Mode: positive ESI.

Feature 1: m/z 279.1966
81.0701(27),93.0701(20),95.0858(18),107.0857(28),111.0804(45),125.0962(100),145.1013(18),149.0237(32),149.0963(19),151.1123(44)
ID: Ion formula C17H27O3+; adduct and structure open. Eluted at 7.1 min.
Assigned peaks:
  81.0701: C6H9+
  93.0701: C7H9+
  95.0858: C7H11+
  107.0857: C8H11+
  111.0804: C7H11O+
  145.1013: C11H13+
  149.0963: C10H13O+
  151.1123: C10H15O+

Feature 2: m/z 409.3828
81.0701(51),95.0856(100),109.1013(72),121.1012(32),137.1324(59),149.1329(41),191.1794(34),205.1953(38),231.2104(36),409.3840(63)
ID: Ion formula C30H49+; adduct and structure open. Eluted at 7.6 min.
Assigned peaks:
  81.0701: C6H9+
  95.0856: C7H11+
  109.1013: C8H13+
  137.1324: C10H17+
  149.1329: C11H17+
  191.1794: C14H23+
  205.1953: C15H25+
  231.2104: C17H27+
  409.3840: precursor

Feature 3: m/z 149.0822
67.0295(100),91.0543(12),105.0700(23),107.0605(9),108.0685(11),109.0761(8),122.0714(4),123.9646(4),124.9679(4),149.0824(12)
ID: Ion formula C7H9N4+; adduct and structure open. Eluted at 7.0 min.
Assigned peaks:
  67.0295: C3H3N2+ (C4H6N2 lost)
  107.0605: C6H7N2+ (CH2N2 lost)
  108.0685: C6H8N2+•
  109.0761: C6H9N2+ (CN2 lost)
  122.0714: C6H8N3+ (HCN lost)
  149.0824: precursor

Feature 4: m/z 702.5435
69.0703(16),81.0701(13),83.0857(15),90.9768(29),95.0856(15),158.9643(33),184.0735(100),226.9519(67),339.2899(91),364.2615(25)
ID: Ion formula C39H77NO7P+; adduct and structure open. Class: Glycerophospholipids. Eluted at 7.7 min.
Assigned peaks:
  69.0703: C5H9+
  81.0701: C6H9+
  83.0857: C6H11+
  95.0856: C7H11+
  184.0735: C5H15NO4P+
  339.2899: C21H39O3+
  364.2615: C18H39NO4P+

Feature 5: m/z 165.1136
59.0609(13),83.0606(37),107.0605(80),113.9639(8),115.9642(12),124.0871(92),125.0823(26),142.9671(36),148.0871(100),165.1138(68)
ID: Ion formula C8H13N4+; adduct and structure open. Eluted at 7.7 min.
Assigned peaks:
  59.0609: C2H7N2+
  83.0606: C4H7N2+ (C4H6N2 lost)
  107.0605: C6H7N2+ (C2H6N2 lost)
  124.0871: C6H10N3+ (C2H3N lost)
  125.0823: C5H9N4+ (C3H4 lost)
  148.0871: C8H10N3+ (NH3 lost)
  165.1138: precursor

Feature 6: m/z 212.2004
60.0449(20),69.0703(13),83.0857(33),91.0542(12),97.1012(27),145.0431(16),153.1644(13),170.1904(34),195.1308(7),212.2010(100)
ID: Ion formula C13H26NO+; adduct and structure open. Eluted at 7.4 min.
Assigned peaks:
  60.0449: C2H6NO+
  69.0703: C5H9+
  83.0857: C6H11+
  91.0542: C7H7+
  97.1012: C7H13+
  153.1644: C11H21+ (C2H5NO lost)
  170.1904: C11H24N+ (C2H2O lost)
  212.2010: precursor

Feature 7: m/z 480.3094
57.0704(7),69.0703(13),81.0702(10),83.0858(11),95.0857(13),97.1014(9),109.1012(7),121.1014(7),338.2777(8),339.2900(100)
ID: Lipid: LPE 18:1 (C23H46NO7P, [M+H]+). Eluted at 7.7 min.
Assigned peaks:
  57.0704: C4H9+
  69.0703: C5H9+
  81.0702: C6H9+
  83.0858: C6H11+
  95.0857: C7H11+
  97.1014: C7H13+
  109.1012: C8H13+
  339.2900: C21H39O3+

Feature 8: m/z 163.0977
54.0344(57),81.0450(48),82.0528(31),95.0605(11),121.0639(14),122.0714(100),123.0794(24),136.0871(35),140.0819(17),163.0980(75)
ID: Ion formula C8H11N4+; adduct and structure open. Eluted at 7.2 min.
Assigned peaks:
  54.0344: C3H4N+
  81.0450: C4H5N2+ (C4H6N2 lost)
  95.0605: C5H7N2+ (C3H4N2 lost)
  121.0639: C6H7N3+•
  122.0714: C6H8N3+ (C2H3N lost)
  136.0871: C7H10N3+ (HCN lost)
  163.0980: precursor

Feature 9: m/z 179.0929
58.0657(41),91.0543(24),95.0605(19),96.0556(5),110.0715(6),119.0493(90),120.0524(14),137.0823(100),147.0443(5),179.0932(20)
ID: Ion formula C8H11N4O+; adduct and structure open. Eluted at 7.1 min.
Assigned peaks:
  58.0657: C3H8N+
  95.0605: C5H7N2+ (C3H4N2O lost)
  96.0556: C4H6N3+ (C4H5NO lost)
  110.0715: C5H8N3+ (C3H3NO lost)
  137.0823: C6H9N4+ (C2H2O lost)
  179.0932: precursor

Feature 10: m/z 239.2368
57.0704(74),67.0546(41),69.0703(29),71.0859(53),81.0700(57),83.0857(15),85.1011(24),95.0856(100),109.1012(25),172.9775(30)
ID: Ion formula C16H31O+; adduct and structure open. Class: Fatty Acyls. Eluted at 8.6 min.
Assigned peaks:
  57.0704: C4H9+
  67.0546: C5H7+
  69.0703: C5H9+
  71.0859: C5H11+
  81.0700: C6H9+
  83.0857: C6H11+
  85.1011: C6H13+
  95.0856: C7H11+
  109.1012: C8H13+

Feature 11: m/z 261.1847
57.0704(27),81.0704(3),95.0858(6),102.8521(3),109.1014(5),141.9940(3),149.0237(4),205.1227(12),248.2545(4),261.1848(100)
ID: Ion formula C17H25O2+; adduct and structure open. Eluted at 8.7 min.
Ranked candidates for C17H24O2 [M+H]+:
  1-(3,5-ditert-butyl-4-hydroxyphenyl)prop-2-en-1-one, C=CC(=O)c1cc(C(C)(C)C)c(O)c(C(C)(C)C)c1 (0.06)
  6,8-ditert-butyl-3,4-dihydrochromen-2-one, CC(C)(C)c1cc2c(c(C(C)(C)C)c1)OC(=O)CC2 (0.03)
  CC(=O)c1cc(C(C)(C)C)c(C=O)c(C(C)(C)C)c1 (in silico) (0.03)
  something else (0.88)
Assigned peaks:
  57.0704: C4H9+
  81.0704: C6H9+
  95.0858: C7H11+
  109.1014: C8H13+
  205.1227: C13H17O2+ (C4H8 lost)
  261.1848: precursor

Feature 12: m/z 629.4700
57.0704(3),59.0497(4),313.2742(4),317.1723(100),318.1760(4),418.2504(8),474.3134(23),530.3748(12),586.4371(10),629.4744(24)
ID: Not annotated. Eluted at 7.1 min.

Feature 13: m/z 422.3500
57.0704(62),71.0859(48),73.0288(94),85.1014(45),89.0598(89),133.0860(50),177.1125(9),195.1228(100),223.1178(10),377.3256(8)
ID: Likely formula C22H44O6 ([M+NH4]+, ion C22H48NO6+). Class: Carboxylic acids and derivatives. Eluted at 7.5 min.
Ranked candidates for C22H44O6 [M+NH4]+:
  CCCCCCCCCCCCCOCCOCCOCCOCCOC=O (in silico) (0.20)
  something else (0.80)
Assigned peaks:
  57.0704: C4H9+
  71.0859: C5H11+
  73.0288: C3H5O2+
  85.1014: C6H13+
  195.1228: C8H19O5+
  223.1178: C9H19O6+
  377.3256: C21H45O5+ (CH3NO lost)

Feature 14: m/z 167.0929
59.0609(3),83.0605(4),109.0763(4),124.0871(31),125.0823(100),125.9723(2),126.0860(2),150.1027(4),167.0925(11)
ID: Likely formula C7H10N4O ([M+H]+, ion C7H11N4O+). Class: Organonitrogen compounds. Eluted at 7.5 min.
Ranked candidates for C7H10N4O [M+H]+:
  CC(=O)Nc1nc(C)nc(C)n1 (in silico) (0.06)
  CC(=O)Nc1nnc(C)c(C)n1 (in silico) (0.05)
  N-[6-(methylamino)pyrimidin-4-yl]acetamide, CNc1cc(NC(C)=O)ncn1 (0.04)
  something else (0.85)
Assigned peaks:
  124.0871: C6H10N3+ (HNCO lost)
  125.0823: C5H9N4+ (C2H2O lost)
  167.0925: precursor

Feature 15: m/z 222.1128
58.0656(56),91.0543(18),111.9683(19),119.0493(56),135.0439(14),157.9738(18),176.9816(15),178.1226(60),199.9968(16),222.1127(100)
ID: Ion formula C12H16NO3+; adduct and structure open. Eluted at 8.0 min.
Ranked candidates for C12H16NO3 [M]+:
  C[N+](C)(C)CC(=O)c1ccc(C(=O)O)cc1 (in silico) (0.10)
  C[N+](C)(C)C(C(=O)O)C(=O)c1ccccc1 (in silico) (0.10)
  something else (0.80)
Assigned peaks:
  58.0656: C3H8N+
  91.0543: C7H7+
  119.0493: C8H7O+
  135.0439: C8H7O2+ (C4H9NO lost)
  178.1226: C11H16NO+ (CO2 lost)
  222.1127: precursor

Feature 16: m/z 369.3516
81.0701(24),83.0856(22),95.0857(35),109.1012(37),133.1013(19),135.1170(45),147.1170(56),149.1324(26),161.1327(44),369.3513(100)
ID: Ion formula C27H45+; adduct and structure open. Class: Steroids and steroid derivatives. Eluted at 7.4 min.
Assigned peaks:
  81.0701: C6H9+
  83.0856: C6H11+
  95.0857: C7H11+
  109.1012: C8H13+
  135.1170: C10H15+
  147.1170: C11H15+
  149.1324: C11H17+
  161.1327: C12H17+
  369.3513: precursor

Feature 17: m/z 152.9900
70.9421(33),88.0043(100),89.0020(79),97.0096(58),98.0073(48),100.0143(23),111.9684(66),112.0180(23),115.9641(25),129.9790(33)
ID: No confident match or formula. Eluted at 7.8 min.

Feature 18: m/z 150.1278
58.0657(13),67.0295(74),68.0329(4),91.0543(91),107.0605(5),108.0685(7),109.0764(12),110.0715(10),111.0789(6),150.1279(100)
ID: Ion formula C10H16N+; adduct and structure open. Class: Benzene and substituted derivatives. Eluted at 7.2 min.
Assigned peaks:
  58.0657: C3H8N+ (C7H8 lost)
  91.0543: C7H7+ (C3H9N lost)
  150.1279: precursor

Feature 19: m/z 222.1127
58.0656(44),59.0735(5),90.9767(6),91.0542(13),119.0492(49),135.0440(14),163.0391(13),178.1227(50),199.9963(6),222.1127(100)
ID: Ion formula C12H16NO3+; adduct and structure open. Eluted at 8.4 min.
Ranked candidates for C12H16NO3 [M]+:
  C[N+](C)(C)CC(=O)c1ccc(C(=O)O)cc1 (in silico) (0.09)
  C[N+](C)(C)C(C(=O)O)C(=O)c1ccccc1 (in silico) (0.07)
  something else (0.84)
Assigned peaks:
  58.0656: C3H8N+
  91.0542: C7H7+
  119.0492: C8H7O+
  135.0440: C8H7O2+ (C4H9NO lost)
  163.0391: C9H7O3+ (C3H9N lost)
  178.1227: C11H16NO+ (CO2 lost)
  222.1127: precursor

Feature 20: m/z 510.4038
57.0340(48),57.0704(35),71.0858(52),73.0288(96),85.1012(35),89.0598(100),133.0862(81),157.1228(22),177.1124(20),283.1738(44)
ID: Likely formula C26H52O8 ([M+NH4]+, ion C26H56NO8+). Eluted at 7.5 min.
Ranked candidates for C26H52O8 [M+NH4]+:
  CCCCCCCCCCCCCC(=O)OCCOCCOCCOCCOCCOCCO (0.30)
  something else (0.70)
Assigned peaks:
  57.0340: C3H5O+
  57.0704: C4H9+
  71.0858: C5H11+
  73.0288: C3H5O2+
  85.1012: C6H13+
  89.0598: C4H9O2+
  157.1228: C9H17O2+
  177.1124: C8H17O4+
  283.1738: C12H27O7+

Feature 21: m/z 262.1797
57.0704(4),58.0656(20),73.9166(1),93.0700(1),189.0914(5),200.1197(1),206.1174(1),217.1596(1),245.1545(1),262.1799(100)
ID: Ion formula C16H24NO2+; adduct and structure open. Eluted at 7.4 min.
Assigned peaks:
  57.0704: C4H9+
  58.0656: C3H8N+
  189.0914: C12H13O2+ (C4H11N lost)
  206.1174: C12H16NO2+ (C4H8 lost)
  217.1596: C15H21O+ (CH3NO lost)
  245.1545: C16H21O2+ (NH3 lost)
  262.1799: precursor

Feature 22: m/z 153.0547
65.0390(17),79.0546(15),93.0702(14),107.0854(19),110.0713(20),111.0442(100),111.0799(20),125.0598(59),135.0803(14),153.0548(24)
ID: Ion formula C8H9O3+; adduct and structure open. May be an in-source fragment. Eluted at 8.9 min.
Assigned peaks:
  65.0390: C5H5+ (C3H4O3 lost)
  79.0546: C6H7+ (C2H2O3 lost)
  111.0442: C6H7O2+ (C2H2O lost)
  125.0598: C7H9O2+ (CO lost)
  153.0548: precursor

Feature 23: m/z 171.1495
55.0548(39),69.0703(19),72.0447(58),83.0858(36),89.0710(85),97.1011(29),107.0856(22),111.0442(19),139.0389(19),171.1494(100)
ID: Likely formula C9H18N2O ([M+H]+, ion C9H19N2O+). Eluted at 8.9 min.
Ranked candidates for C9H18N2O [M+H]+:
  3-Cyclohexyl-1,1-dimethylurea, CN(C)C(=O)NC1CCCCC1 (0.35)
  something else (0.65)
Assigned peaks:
  55.0548: C4H7+
  69.0703: C5H9+
  72.0447: C3H6NO+ (C6H13N lost)
  83.0858: C6H11+ (C3H8N2O lost)
  89.0710: C3H9N2O+ (C6H10 lost)
  97.1011: C7H13+ (C2H6N2O lost)
  107.0856: C8H11+ (CH8N2O lost)
  171.1494: precursor

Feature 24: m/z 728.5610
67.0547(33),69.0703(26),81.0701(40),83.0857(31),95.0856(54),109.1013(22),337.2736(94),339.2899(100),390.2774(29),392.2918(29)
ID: Ion formula C41H79NO7P+; adduct and structure open. Class: Glycerophospholipids. Eluted at 7.7 min.
Assigned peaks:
  67.0547: C5H7+
  69.0703: C5H9+
  81.0701: C6H9+
  83.0857: C6H11+
  95.0856: C7H11+
  109.1013: C8H13+
  337.2736: C21H37O3+
  339.2899: C21H39O3+
  392.2918: C20H43NO4P+

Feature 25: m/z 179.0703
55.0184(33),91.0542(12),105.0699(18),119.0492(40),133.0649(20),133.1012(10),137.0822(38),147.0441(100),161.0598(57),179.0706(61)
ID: C10H10O3, [M+H]+: Coniferyl aldehyde or an isomer (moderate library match). COc1cc(C=CC=O)ccc1O. Belongs to Benzenoids > Phenols. Eluted at 8.5 min.
Assigned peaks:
  55.0184: C3H3O+
  91.0542: C7H7+ (C3H4O3 lost)
  105.0699: C8H9+ (C2H2O3 lost)
  119.0492: C8H7O+ (C2H4O2 lost)
  133.0649: C9H9O+ (CH2O2 lost)
  147.0441: C9H7O2+ (CH4O lost)
  161.0598: C10H9O2+ (H2O lost)
  179.0706: precursor

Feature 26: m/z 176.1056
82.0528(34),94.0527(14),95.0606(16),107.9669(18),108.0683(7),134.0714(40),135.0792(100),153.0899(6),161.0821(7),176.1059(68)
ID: No annotation. Eluted at 7.5 min.

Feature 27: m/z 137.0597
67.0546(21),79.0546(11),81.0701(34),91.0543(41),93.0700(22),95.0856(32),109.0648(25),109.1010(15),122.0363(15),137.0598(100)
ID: Ion formula C8H9O2+; adduct and structure open. May be an in-source fragment. Eluted at 8.6 min.
Assigned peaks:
  67.0546: C5H7+ (C3H2O2 lost)
  79.0546: C6H7+ (C2H2O2 lost)
  81.0701: C6H9+ (C2O2 lost)
  91.0543: C7H7+ (CH2O2 lost)
  93.0700: C7H9+ (CO2 lost)
  109.0648: C7H9O+ (CO lost)
  122.0363: C7H6O2+•
  137.0598: precursor

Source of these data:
Organism or sample type: Homo sapiens
Acquired on: Q Exactive
Study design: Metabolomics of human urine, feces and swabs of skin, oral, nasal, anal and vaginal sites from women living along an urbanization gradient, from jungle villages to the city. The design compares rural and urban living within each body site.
Sample metadata: clinical group: healthy; extract: ethanol-water (9:1); material: anal region; method: C18 positive ESI, Q Exactive
Study: Amerindians UrbanizationGradient
Keywords: feces, urine, skin, urban
